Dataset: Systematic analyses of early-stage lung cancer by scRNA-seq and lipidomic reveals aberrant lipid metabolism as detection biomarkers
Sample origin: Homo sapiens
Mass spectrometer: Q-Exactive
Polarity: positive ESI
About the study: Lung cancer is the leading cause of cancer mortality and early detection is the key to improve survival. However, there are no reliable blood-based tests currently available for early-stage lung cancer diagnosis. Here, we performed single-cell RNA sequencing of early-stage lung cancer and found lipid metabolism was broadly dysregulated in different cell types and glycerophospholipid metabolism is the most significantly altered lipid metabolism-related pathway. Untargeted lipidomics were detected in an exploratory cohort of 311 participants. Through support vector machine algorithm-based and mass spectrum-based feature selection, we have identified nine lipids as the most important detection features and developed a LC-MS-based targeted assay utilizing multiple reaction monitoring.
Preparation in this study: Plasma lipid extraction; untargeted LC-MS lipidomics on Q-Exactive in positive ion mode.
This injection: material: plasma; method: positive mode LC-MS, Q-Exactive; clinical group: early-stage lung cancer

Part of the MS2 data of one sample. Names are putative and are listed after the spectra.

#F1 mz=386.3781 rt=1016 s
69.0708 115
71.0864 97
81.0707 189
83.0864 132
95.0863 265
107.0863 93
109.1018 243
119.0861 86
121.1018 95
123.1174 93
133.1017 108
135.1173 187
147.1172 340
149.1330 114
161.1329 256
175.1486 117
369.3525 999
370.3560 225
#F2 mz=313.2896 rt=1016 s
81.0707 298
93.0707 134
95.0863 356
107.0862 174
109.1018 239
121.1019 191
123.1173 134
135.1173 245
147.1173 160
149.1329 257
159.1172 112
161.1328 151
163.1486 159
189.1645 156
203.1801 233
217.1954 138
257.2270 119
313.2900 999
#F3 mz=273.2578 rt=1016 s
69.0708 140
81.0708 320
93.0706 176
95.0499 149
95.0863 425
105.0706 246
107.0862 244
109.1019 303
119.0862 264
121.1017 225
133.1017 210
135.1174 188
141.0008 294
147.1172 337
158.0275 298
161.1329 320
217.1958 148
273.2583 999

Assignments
F1 (386.3781): The ion is C27H48N+. Class: Steroids and steroid derivatives.
Fragment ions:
- 69.0708 C5H9+
- 71.0864 C5H11+
- 81.0707 C6H9+
- 83.0864 C6H11+
- 95.0863 C7H11+
- 107.0863 C8H11+
- 109.1018 C8H13+
- 119.0861 C9H11+
- 121.1018 C9H13+
- 123.1174 C9H15+
- 133.1017 C10H13+
- 135.1173 C10H15+
- 147.1172 C11H15+
- 149.1330 C11H17+
- 161.1329 C12H17+
- 175.1486 C13H19+
- 369.3525 C27H45+ loss of NH3
F2 (313.2896): The ion is C23H37+.
Fragment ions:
- 81.0707 C6H9+
- 93.0707 C7H9+
- 95.0863 C7H11+
- 107.0862 C8H11+
- 109.1018 C8H13+
- 121.1019 C9H13+
- 123.1173 C9H15+
- 135.1173 C10H15+
- 147.1173 C11H15+
- 149.1329 C11H17+
- 159.1172 C12H15+
- 161.1328 C12H17+
- 163.1486 C12H19+
- 189.1645 C14H21+
- 203.1801 C15H23+
- 217.1954 C16H25+ loss of C7H12
- 257.2270 C19H29+ loss of C4H8
- 313.2900 C23H37+ precursor
F3 (273.2578): Tentative composition C20H33+.
Fragment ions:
- 69.0708 C5H9+
- 81.0708 C6H9+
- 93.0706 C7H9+
- 95.0863 C7H11+
- 105.0706 C8H9+
- 107.0862 C8H11+
- 109.1019 C8H13+
- 119.0862 C9H11+
- 121.1017 C9H13+
- 133.1017 C10H13+
- 135.1174 C10H15+
- 147.1172 C11H15+
- 161.1329 C12H17+
- 217.1958 C16H25+ loss of C4H8
- 273.2583 C20H33+ precursor
